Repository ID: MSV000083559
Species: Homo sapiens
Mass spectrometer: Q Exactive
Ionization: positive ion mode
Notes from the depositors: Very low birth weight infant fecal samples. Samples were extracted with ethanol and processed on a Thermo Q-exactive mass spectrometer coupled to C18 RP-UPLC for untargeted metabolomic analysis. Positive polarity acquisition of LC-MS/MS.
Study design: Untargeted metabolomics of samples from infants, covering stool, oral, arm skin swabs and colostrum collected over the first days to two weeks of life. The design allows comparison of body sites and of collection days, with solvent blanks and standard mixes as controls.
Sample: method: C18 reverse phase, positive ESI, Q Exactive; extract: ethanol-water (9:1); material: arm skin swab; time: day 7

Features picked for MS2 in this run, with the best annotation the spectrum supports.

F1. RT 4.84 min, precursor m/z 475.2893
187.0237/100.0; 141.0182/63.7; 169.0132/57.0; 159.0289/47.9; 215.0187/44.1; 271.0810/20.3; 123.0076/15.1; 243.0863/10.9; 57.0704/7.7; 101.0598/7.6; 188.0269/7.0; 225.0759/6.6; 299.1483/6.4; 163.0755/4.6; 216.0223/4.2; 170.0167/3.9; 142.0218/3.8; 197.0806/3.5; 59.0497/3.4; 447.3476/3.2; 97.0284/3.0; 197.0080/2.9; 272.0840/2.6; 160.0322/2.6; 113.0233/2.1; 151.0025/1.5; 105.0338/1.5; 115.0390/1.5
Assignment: C24H43O9+; most likely C24H42O9 as [M+H]+. No structure assigned. Likely class: Carboxylic acids and derivatives.
Peaks:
57.0704 C4H9+
101.0598 C5H9O2+
141.0182 C6H5O4+
159.0289 C6H7O5+
163.0755 C10H11O2+
169.0132 C7H5O5+
187.0237 C7H7O6+
215.0187 C8H7O7+
225.0759 C11H13O5+
243.0863 C11H15O6+
299.1483 C15H23O6+

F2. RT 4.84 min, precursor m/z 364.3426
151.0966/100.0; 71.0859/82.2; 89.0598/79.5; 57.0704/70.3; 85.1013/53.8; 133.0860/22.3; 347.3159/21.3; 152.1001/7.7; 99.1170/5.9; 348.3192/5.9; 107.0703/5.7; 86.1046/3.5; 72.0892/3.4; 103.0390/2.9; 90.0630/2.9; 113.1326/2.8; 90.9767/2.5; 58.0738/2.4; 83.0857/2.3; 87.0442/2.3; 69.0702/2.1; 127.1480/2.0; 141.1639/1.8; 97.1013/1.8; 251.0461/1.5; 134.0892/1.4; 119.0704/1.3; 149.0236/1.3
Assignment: C20H46NO4+; most likely C20H42O4 as [M+NH4]+. No structure assigned. Likely class: Organooxygen compounds.
Chance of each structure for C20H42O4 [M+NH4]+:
2-[2-(2-tetradecoxyethoxy)ethoxy]ethanol, CCCCCCCCCCCCCCOCCOCCOCCO (0.44)
something else (0.56)
Peaks:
57.0704 C4H9+
71.0859 C5H11+
85.1013 C6H13+
99.1170 C7H15+
107.0703 C4H11O3+
151.0966 C6H15O4+
347.3159 C20H43O4+

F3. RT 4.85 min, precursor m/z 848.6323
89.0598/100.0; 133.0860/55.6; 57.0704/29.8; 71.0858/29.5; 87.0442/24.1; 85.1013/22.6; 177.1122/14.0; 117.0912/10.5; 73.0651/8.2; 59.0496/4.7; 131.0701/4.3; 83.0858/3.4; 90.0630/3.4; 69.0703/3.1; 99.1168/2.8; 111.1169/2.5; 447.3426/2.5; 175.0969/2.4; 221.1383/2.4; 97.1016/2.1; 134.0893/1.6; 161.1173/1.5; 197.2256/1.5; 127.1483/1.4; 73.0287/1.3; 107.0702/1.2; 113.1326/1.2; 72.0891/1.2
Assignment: C42H90NO15+; most likely C42H86O15 as [M+NH4]+. No structure assigned. Likely class: Organooxygen compounds.
Chance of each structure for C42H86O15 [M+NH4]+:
CCCCCCCCCCCCCCOCCOCCOCCOCCOCCOCCOCCOCCOCCOCCOCCOCCOCCOCCO (0.30)
something else (0.70)
Peaks:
57.0704 C4H9+
59.0496 C3H7O+
71.0858 C5H11+
73.0651 C4H9O+
85.1013 C6H13+
87.0442 C4H7O2+
89.0598 C4H9O2+
117.0912 C6H13O2+
131.0701 C6H11O3+
133.0860 C6H13O3+
177.1122 C8H17O4+

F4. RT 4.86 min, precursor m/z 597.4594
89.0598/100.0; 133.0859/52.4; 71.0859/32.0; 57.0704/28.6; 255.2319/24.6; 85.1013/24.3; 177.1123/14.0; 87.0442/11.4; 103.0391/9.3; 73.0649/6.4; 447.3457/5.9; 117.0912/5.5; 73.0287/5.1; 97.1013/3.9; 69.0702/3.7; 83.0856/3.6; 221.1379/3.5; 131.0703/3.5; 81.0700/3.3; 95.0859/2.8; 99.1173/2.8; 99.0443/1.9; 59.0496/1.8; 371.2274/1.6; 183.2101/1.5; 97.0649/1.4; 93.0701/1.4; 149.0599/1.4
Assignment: C31H65O10+; most likely C31H64O10 as [M+H]+. No structure assigned.
Chance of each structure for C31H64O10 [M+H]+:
CCCCCCCCCCCCCOCCOCCOCCOCCOCCOCCOCCOCCOCCO (0.29)
CC(C)CCCCCCCCCCOCCOCCOCCOCCOCCOCCOCCOCCOCCO (0.06)
CCCCCCCCCCC(C)COCCOCCOCCOCCOCCOCCOCCOCCOCCO (0.03)
something else (0.62)
Peaks:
57.0704 C4H9+
71.0859 C5H11+
73.0287 C3H5O2+
73.0649 C4H9O+
85.1013 C6H13+
87.0442 C4H7O2+
89.0598 C4H9O2+
103.0391 C4H7O3+
117.0912 C6H13O2+
133.0859 C6H13O3+
177.1123 C8H17O4+
255.2319 C16H31O2+

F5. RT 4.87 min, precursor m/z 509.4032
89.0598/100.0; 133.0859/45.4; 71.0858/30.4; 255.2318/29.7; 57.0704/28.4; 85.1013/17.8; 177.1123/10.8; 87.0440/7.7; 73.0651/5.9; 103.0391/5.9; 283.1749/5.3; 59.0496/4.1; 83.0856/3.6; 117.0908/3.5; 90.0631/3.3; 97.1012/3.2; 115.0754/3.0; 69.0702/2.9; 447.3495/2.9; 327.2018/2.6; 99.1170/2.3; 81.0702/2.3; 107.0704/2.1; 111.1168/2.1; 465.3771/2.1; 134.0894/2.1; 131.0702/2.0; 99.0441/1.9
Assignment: The ion is C27H57O8+. This ion alone may not settle the call.
Peaks:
57.0704 C4H9+
59.0496 C3H7O+
71.0858 C5H11+
73.0651 C4H9O+
85.1013 C6H13+
87.0440 C4H7O2+
103.0391 C4H7O3+
255.2318 C16H31O2+
283.1749 C12H27O7+

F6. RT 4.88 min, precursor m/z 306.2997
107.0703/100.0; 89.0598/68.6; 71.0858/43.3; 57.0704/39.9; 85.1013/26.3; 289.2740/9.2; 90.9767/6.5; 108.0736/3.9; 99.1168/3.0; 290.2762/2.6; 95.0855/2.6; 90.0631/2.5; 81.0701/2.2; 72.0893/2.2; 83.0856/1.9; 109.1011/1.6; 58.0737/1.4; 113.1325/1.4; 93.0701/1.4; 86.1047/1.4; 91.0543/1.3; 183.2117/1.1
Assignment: C17H40NO3+; most likely C17H36O3 as [M+NH4]+. No structure assigned. Likely class: Organooxygen compounds.
Chance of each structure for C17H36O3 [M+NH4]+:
2-(2-tridecoxyethoxy)ethanol, CCCCCCCCCCCCCOCCOCCO (0.17)
something else (0.83)
Peaks:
57.0704 C4H9+
71.0858 C5H11+
85.1013 C6H13+
107.0703 C4H11O3+
289.2740 C17H37O3+

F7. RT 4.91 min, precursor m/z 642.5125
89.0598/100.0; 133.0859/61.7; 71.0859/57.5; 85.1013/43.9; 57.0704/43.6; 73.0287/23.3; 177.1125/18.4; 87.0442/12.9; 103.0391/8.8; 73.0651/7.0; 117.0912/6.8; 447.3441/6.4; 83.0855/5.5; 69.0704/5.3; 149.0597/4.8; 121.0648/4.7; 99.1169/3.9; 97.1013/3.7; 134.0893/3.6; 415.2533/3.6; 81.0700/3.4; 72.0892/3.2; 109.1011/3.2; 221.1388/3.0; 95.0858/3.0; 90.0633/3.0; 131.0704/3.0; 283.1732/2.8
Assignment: C33H72NO10+; most likely C33H68O10 as [M+NH4]+. No structure assigned. Likely class: Organooxygen compounds.
Chance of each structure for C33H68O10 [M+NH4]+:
CCCCCCCCCCCCCCCOCCOCCOCCOCCOCCOCCOCCOCCOCCO (0.30)
something else (0.70)
Peaks:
57.0704 C4H9+
69.0704 C5H9+
71.0859 C5H11+
73.0287 C3H5O2+
73.0651 C4H9O+
83.0855 C6H11+
85.1013 C6H13+
87.0442 C4H7O2+
89.0598 C4H9O2+
103.0391 C4H7O3+
117.0912 C6H13O2+
121.0648 C8H9O+
133.0859 C6H13O3+
149.0597 C9H9O2+
177.1125 C8H17O4+

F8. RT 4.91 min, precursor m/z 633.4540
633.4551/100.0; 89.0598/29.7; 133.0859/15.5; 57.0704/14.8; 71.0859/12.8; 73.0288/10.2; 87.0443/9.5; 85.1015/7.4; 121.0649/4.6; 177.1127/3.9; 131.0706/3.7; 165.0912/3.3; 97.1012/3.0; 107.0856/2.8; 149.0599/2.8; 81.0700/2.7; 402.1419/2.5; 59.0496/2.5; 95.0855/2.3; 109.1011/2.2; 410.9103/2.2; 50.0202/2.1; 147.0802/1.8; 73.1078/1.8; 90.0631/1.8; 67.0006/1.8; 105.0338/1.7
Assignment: C32H66NaO10+; most likely C32H66O10 as [M+Na]+. No structure assigned. Likely class: Organooxygen compounds. This ion alone may not settle the call.
Peaks:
57.0704 C4H9+
59.0496 C3H7O+
71.0859 C5H11+
73.0288 C3H5O2+
81.0700 C6H9+
85.1015 C6H13+
87.0443 C4H7O2+
89.0598 C4H9O2+
95.0855 C7H11+
97.1012 C7H13+
105.0338 C7H5O+
107.0856 C8H11+
109.1011 C8H13+
121.0649 C8H9O+
131.0706 C6H11O3+
133.0859 C6H13O3+
147.0802 C10H11O+
149.0599 C9H9O2+
165.0912 C10H13O2+
177.1127 C8H17O4+
633.4551 C32H66NaO10+ precursor

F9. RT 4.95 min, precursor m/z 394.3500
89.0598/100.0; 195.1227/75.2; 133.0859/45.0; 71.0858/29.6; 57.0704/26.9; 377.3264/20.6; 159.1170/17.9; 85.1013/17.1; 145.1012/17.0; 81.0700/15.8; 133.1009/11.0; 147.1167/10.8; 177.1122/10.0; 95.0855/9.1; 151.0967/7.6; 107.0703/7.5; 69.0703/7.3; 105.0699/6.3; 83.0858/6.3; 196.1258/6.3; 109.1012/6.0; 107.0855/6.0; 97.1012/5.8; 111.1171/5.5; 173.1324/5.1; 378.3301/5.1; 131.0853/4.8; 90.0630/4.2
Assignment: C21H48NO5+; most likely C21H44O5 as [M+NH4]+. No structure assigned. Likely class: Organooxygen compounds.
Chance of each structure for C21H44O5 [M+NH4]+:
2-[2-[2-(2-tridecoxyethoxy)ethoxy]ethoxy]ethanol, CCCCCCCCCCCCCOCCOCCOCCOCCO (0.30)
2-[2-[2-[2-(11-methyldodecoxy)ethoxy]ethoxy]ethoxy]ethanol, CC(C)CCCCCCCCCCOCCOCCOCCOCCO (0.05)
something else (0.65)
Peaks:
57.0704 C4H9+
69.0703 C5H9+
71.0858 C5H11+
81.0700 C6H9+
83.0858 C6H11+
85.1013 C6H13+
95.0855 C7H11+
97.1012 C7H13+
105.0699 C8H9+
107.0703 C4H11O3+
107.0855 C8H11+
109.1012 C8H13+
111.1171 C8H15+
131.0853 C10H11+
133.1009 C10H13+
145.1012 C11H13+
147.1167 C11H15+
151.0967 C6H15O4+
159.1170 C12H15+
173.1324 C13H17+
195.1227 C8H19O5+
377.3264 C21H45O5+

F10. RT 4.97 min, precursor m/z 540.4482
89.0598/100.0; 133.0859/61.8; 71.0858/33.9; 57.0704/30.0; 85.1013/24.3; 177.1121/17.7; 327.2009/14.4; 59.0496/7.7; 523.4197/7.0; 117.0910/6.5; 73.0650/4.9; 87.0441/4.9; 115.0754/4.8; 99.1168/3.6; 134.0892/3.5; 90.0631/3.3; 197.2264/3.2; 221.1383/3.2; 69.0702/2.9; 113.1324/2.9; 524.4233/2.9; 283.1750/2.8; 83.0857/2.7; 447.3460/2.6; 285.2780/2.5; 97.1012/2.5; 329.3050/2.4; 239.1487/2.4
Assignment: C28H62NO8+; most likely C28H58O8 as [M+NH4]+. No structure assigned.
Chance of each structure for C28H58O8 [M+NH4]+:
CCCCCCCCCCCCCCOCCOCCOCCOCCOCCOCCOCCO (0.48)
something else (0.52)
Peaks:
57.0704 C4H9+
59.0496 C3H7O+
71.0858 C5H11+
73.0650 C4H9O+
85.1013 C6H13+
87.0441 C4H7O2+
115.0754 C6H11O2+
117.0910 C6H13O2+
327.2009 C14H31O8+
523.4197 C28H59O8+

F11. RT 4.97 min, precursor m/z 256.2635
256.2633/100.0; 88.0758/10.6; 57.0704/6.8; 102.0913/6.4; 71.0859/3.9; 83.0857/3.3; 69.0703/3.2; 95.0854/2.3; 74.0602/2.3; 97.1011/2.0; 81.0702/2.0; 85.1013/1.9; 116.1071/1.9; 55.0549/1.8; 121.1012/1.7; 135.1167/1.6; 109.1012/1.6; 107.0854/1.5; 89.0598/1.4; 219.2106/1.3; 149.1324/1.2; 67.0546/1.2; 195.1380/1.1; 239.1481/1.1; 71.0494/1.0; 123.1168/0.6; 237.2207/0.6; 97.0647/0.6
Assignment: [M+H]+ of C16H33NO. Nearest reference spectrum Palmitamide, C(CCCCCC)CCCCCCCCC(N)=O; the fit is partial, so an isomer is as likely. In shorthand, FA 16:0 amide. Chain, branch and double-bond positions are not determined.
Peaks:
55.0549 C4H7+
57.0704 C4H9+
67.0546 C5H7+
69.0703 C5H9+
71.0494 C4H7O+
71.0859 C5H11+
74.0602 C3H8NO+
81.0702 C6H9+
83.0857 C6H11+
85.1013 C6H13+
88.0758 C4H10NO+
95.0854 C7H11+
97.0647 C6H9O+
97.1011 C7H13+
102.0913 C5H12NO+
116.1071 C6H14NO+
256.2633 C16H34NO+ precursor

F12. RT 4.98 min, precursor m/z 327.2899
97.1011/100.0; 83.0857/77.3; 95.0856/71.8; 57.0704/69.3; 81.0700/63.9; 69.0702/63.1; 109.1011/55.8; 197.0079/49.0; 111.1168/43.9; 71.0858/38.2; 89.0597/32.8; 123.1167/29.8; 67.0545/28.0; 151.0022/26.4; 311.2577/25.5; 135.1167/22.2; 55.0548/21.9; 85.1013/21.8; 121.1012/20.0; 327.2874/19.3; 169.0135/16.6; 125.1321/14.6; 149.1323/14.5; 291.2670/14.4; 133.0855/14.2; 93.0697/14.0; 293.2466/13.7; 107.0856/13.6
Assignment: The ion is C20H39O3+.
Peaks:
55.0548 C4H7+
57.0704 C4H9+
67.0545 C5H7+
69.0702 C5H9+
71.0858 C5H11+
81.0700 C6H9+
83.0857 C6H11+
85.1013 C6H13+
93.0697 C7H9+
95.0856 C7H11+
97.1011 C7H13+
107.0856 C8H11+
109.1011 C8H13+
111.1168 C8H15+
121.1012 C9H13+
123.1167 C9H15+
125.1321 C9H17+
135.1167 C10H15+
149.1323 C11H17+
291.2670 C20H35O+
293.2466 C19H33O2+
311.2577 C19H35O3+
327.2874 C20H39O3+ precursor

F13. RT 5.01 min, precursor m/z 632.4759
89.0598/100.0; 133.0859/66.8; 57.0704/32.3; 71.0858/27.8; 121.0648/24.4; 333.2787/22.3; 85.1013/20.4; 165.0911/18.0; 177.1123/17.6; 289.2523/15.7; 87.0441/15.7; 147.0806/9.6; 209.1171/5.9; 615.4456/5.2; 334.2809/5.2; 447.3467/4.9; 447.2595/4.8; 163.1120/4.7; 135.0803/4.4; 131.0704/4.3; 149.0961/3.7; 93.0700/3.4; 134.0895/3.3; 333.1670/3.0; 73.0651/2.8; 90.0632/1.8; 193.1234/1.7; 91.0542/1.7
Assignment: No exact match. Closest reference: Nonoxynol-9, CCCCCCCCCc1ccc(OCCOCCOCCOCCOCCOCCOCCOCCOCCO)cc1 ([M+NH4]+ 634.4525), shifted by -1.9793 (+CH2 -O). Ion C34H66NO9+, neutral C34H62O9. Treat the relationship as a lead only.
Peaks:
57.0704 C4H9+
71.0858 C5H11+
85.1013 C6H13+
87.0441 C4H7O2+
91.0542 C7H7+
93.0700 C7H9+
121.0648 C8H9O+
131.0704 C6H11O3+
135.0803 C9H11O+
147.0806 C10H11O+
149.0961 C10H13O+
163.1120 C11H15O+
165.0911 C10H13O2+
193.1234 C12H17O2+
209.1171 C12H17O3+
289.2523 C20H33O+
333.2787 C22H37O2+
615.4456 C34H63O9+

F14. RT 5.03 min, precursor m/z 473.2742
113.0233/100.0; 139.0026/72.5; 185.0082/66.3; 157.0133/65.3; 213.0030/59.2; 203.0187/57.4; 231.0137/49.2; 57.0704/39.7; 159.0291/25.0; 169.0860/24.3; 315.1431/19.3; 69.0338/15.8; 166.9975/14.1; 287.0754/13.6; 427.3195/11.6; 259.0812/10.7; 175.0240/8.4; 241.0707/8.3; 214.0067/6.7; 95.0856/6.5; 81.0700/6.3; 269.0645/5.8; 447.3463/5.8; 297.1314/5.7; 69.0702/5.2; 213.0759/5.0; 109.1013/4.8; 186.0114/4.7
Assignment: C24H41O9+; most likely C24H40O9 as [M+H]+. No structure assigned.
Chance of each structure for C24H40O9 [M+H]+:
tetrabutyl oxolane-2,3,4,5-tetracarboxylate, CCCCOC(=O)C1OC(C(=O)OCCCC)C(C(=O)OCCCC)C1C(=O)OCCCC (0.07)
tetrakis(2-methylpropyl) oxolane-2,3,4,5-tetracarboxylate, CC(C)COC(=O)C1OC(C(=O)OCC(C)C)C(C(=O)OCC(C)C)C1C(=O)OCC(C)C (0.03)
something else (0.90)
Peaks:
57.0704 C4H9+
69.0338 C4H5O+
69.0702 C5H9+
81.0700 C6H9+
95.0856 C7H11+
109.1013 C8H13+
113.0233 C5H5O3+
157.0133 C6H5O5+
159.0291 C6H7O5+
169.0860 C9H13O3+
175.0240 C6H7O6+
185.0082 C7H5O6+
203.0187 C7H7O7+
213.0030 C8H5O7+
213.0759 C10H13O5+
231.0137 C8H7O8+
241.0707 C11H13O6+
259.0812 C11H15O7+
287.0754 C12H15O8+
297.1314 C15H21O6+
315.1431 C15H23O7+

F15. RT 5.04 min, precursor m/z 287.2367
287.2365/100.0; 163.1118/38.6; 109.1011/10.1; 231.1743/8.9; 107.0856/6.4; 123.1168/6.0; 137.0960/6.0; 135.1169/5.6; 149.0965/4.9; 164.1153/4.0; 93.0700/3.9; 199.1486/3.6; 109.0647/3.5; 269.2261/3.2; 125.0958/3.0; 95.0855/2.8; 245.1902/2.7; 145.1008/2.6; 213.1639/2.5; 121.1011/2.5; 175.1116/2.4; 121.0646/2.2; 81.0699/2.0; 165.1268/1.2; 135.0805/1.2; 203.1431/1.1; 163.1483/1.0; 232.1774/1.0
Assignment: C20H31O+; most likely C20H30O as [M+H]+. No structure assigned.
Peaks:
81.0699 C6H9+
93.0700 C7H9+
95.0855 C7H11+
107.0856 C8H11+
109.0647 C7H9O+
109.1011 C8H13+
121.0646 C8H9O+
121.1011 C9H13+
123.1168 C9H15+
125.0958 C8H13O+
135.1169 C10H15+
137.0960 C9H13O+
145.1008 C11H13+
149.0965 C10H13O+
163.1118 C11H15O+
175.1116 C12H15O+
199.1486 C15H19+
213.1639 C16H21+
231.1743 C16H23O+
245.1902 C17H25O+
269.2261 C20H29+
287.2365 C20H31O+ precursor

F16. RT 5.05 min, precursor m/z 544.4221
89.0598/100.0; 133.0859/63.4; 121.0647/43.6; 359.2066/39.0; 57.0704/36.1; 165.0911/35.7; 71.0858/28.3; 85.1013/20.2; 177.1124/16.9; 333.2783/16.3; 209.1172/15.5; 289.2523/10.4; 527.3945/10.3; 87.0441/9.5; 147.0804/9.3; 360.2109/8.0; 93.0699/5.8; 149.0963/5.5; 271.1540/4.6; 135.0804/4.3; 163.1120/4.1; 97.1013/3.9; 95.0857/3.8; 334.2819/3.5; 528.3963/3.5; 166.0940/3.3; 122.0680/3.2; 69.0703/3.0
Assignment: C30H58NO7+; most likely C30H54O7 as [M+NH4]+. No structure assigned. Likely class: Benzene and substituted derivatives.
Peaks:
57.0704 C4H9+
71.0858 C5H11+
85.1013 C6H13+
87.0441 C4H7O2+
93.0699 C7H9+
121.0647 C8H9O+
135.0804 C9H11O+
147.0804 C10H11O+
149.0963 C10H13O+
163.1120 C11H15O+
165.0911 C10H13O2+
209.1172 C12H17O3+
271.1540 C14H23O5+
289.2523 C20H33O+
359.2066 C18H31O7+
527.3945 C30H55O7+

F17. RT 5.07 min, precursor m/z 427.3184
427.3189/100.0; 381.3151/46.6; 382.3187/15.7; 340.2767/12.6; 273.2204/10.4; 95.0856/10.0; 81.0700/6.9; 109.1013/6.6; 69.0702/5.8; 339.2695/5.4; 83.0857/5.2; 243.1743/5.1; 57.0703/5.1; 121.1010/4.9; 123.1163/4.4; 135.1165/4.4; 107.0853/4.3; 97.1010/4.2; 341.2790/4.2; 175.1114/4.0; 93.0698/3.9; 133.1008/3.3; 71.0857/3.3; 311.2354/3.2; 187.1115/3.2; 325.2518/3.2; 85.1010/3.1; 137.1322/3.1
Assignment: C28H43O3+; most likely C28H42O3 as [M+H]+. No structure assigned.
Chance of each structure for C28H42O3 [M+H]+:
CC1(C)CCCC2(C)C1CCC1(C)C3CCC4(C)CCC(C(=O)O)CC4C3=CC(=O)C12 (0.31)
something else (0.69)
Peaks:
57.0703 C4H9+
69.0702 C5H9+
71.0857 C5H11+
81.0700 C6H9+
83.0857 C6H11+
85.1010 C6H13+
93.0698 C7H9+
95.0856 C7H11+
97.1010 C7H13+
107.0853 C8H11+
109.1013 C8H13+
121.1010 C9H13+
123.1163 C9H15+
133.1008 C10H13+
135.1165 C10H15+
137.1322 C10H17+
175.1114 C12H15O+
187.1115 C13H15O+
243.1743 C17H23O+
273.2204 C19H29O+
311.2354 C22H31O+
325.2518 C23H33O+
339.2695 C24H35O+
340.2767 C24H36O+•
381.3151 C27H41O+
427.3189 C28H43O3+ precursor

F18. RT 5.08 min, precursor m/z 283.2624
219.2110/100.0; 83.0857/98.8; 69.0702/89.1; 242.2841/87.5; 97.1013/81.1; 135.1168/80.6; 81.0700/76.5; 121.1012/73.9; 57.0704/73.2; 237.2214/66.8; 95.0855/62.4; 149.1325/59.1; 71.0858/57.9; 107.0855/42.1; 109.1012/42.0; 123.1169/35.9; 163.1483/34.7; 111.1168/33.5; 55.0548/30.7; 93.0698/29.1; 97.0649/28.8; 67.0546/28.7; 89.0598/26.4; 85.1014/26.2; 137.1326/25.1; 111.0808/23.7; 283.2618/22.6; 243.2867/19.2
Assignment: Level 3: C18H34O2 | [M+H]+ | FA 18:1 or isomer. Compound class: fatty acid.
Peaks:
55.0548 C4H7+
57.0704 C4H9+
67.0546 C5H7+
69.0702 C5H9+
71.0858 C5H11+
81.0700 C6H9+
83.0857 C6H11+
85.1014 C6H13+
93.0698 C7H9+
95.0855 C7H11+
97.0649 C6H9O+
97.1013 C7H13+
107.0855 C8H11+
109.1012 C8H13+
111.0808 C7H11O+
111.1168 C8H15+
121.1012 C9H13+
123.1169 C9H15+
135.1168 C10H15+
137.1326 C10H17+
149.1325 C11H17+
219.2110 C16H27+
283.2618 C18H35O2+ precursor

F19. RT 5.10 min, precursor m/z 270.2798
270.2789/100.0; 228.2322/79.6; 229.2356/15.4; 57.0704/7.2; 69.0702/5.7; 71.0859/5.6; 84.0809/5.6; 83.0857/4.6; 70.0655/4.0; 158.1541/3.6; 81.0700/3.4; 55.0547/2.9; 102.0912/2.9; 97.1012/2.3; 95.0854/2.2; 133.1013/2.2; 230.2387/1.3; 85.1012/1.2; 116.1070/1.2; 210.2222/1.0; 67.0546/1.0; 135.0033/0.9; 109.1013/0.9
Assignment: C17H36NO+; most likely C17H35NO as [M+H]+. No structure assigned.
Peaks:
57.0704 C4H9+
69.0702 C5H9+
70.0655 C4H8N+
71.0859 C5H11+
81.0700 C6H9+
83.0857 C6H11+
84.0809 C5H10N+
158.1541 C9H20NO+
228.2322 C14H30NO+
270.2789 C17H36NO+ precursor

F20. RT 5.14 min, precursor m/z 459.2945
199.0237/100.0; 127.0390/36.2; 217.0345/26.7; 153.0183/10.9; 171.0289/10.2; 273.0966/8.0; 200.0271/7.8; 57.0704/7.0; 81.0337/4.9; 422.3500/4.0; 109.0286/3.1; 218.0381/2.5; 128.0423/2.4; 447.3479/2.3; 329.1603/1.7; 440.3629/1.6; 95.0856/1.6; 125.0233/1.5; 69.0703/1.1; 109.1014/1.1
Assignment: C24H43O8+; most likely C24H42O8 as [M+H]+. No structure assigned. Likely class: Carboxylic acids and derivatives.
Chance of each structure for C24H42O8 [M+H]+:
tetrabutyl butane-1,2,3,4-tetracarboxylate, CCCCOC(=O)CC(C(=O)OCCCC)C(CC(=O)OCCCC)C(=O)OCCCC (0.37)
tetrakis(2-methylpropyl) butane-1,2,3,4-tetracarboxylate, CC(C)COC(=O)CC(C(=O)OCC(C)C)C(CC(=O)OCC(C)C)C(=O)OCC(C)C (0.13)
tetrabutan-2-yl butane-1,2,3,4-tetracarboxylate, CCC(C)OC(=O)CC(C(=O)OC(C)CC)C(CC(=O)OC(C)CC)C(=O)OC(C)CC (0.04)
tetratert-butyl butane-1,2,3,4-tetracarboxylate, CC(C)(C)OC(=O)CC(C(=O)OC(C)(C)C)C(CC(=O)OC(C)(C)C)C(=O)OC(C)(C)C (0.03)
something else (0.43)
Peaks:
57.0704 C4H9+
81.0337 C5H5O+
127.0390 C6H7O3+
153.0183 C7H5O4+
171.0289 C7H7O5+
199.0237 C8H7O6+
217.0345 C8H9O7+
273.0966 C12H17O7+

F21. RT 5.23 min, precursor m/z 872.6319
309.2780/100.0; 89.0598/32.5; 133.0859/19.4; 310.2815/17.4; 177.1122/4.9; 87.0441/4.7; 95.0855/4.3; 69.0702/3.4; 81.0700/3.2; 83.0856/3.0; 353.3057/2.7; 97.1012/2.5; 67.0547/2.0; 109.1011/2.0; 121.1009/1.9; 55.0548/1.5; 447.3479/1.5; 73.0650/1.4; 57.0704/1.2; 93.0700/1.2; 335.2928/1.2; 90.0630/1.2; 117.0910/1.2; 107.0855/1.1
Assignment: C44H90NO15+; most likely C44H86O15 as [M+NH4]+. No structure assigned.
Chance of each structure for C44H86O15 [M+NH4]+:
CCCCCCCCC=CCCCCCCCC(=O)OCCOCCOCCOCCOCCOCCOCCOCCOCCOCCOCCOCCOCCO (in silico) (0.20)
something else (0.80)
Peaks:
87.0441 C4H7O2+
89.0598 C4H9O2+
95.0855 C7H11+
133.0859 C6H13O3+
177.1122 C8H17O4+
309.2780 C20H37O2+

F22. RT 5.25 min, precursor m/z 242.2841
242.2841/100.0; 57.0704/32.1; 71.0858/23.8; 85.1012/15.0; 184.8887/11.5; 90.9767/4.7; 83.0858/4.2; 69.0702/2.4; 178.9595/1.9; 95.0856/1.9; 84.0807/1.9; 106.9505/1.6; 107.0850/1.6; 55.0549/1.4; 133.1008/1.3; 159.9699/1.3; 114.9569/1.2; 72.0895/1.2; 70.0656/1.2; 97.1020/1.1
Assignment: The ion is C16H36N+. Likely class: Organonitrogen compounds.
Peaks:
55.0549 C4H7+
57.0704 C4H9+
69.0702 C5H9+
71.0858 C5H11+
83.0858 C6H11+
85.1012 C6H13+
242.2841 C16H36N+ precursor
